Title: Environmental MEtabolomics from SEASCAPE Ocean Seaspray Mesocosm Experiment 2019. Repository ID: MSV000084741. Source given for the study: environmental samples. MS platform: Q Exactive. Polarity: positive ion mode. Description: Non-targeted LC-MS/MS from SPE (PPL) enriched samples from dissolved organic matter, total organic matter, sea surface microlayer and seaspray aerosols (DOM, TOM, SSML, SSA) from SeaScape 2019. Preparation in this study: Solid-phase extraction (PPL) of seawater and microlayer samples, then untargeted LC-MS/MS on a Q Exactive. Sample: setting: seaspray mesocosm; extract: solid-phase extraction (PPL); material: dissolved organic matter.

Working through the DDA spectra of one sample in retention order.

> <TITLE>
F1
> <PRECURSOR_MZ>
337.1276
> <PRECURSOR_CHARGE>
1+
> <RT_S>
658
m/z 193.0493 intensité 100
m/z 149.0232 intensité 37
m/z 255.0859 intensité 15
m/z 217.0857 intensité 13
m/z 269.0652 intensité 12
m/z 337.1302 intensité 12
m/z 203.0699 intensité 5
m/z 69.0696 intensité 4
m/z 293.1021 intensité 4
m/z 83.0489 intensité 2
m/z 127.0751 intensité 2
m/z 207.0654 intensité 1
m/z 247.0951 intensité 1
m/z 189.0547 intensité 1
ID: Best ion formula, uncertain: C17H21O7+. Estimated probability 0.71.
Assigned peaks: 149.0232 C8H5O3+; 193.0493 C10H9O4+; 203.0699 C12H11O3+; 217.0857 C13H13O3+; 255.0859 C12H15O6+ (loss of C5H6O); 269.0652 C12H13O7+ (loss of C5H8); 337.1302 C17H21O7+ (precursor)

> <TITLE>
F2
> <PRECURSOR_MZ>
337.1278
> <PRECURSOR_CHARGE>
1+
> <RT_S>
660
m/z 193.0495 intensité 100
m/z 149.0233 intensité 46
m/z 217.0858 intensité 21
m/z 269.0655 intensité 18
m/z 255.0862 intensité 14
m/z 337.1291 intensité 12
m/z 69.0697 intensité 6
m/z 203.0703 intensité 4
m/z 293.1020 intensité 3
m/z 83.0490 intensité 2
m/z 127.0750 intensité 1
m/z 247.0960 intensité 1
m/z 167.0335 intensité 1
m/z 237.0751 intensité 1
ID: Best ion formula, uncertain: C17H21O7+. Estimated probability 0.71.
Assigned peaks: 69.0697 C5H9+; 149.0233 C8H5O3+; 193.0495 C10H9O4+; 203.0703 C12H11O3+; 217.0858 C13H13O3+; 255.0862 C12H15O6+ (loss of C5H6O); 269.0655 C12H13O7+ (loss of C5H8); 337.1291 C17H21O7+ (precursor)

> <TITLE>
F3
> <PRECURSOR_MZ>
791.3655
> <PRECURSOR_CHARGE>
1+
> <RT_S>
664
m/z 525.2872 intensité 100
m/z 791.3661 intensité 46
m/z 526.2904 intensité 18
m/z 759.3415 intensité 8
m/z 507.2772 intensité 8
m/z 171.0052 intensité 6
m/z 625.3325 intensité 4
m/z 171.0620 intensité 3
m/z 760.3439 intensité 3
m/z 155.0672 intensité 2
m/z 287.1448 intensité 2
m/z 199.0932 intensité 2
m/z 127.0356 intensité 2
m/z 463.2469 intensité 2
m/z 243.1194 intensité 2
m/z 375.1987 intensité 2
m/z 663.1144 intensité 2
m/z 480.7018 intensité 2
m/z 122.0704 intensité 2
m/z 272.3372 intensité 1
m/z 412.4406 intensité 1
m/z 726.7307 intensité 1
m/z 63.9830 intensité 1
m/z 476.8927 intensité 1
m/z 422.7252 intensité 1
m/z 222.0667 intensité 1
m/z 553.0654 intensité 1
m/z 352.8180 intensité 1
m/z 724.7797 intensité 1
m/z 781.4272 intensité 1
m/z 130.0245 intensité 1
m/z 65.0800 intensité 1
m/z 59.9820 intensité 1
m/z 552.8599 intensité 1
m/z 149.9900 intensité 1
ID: Unknown.
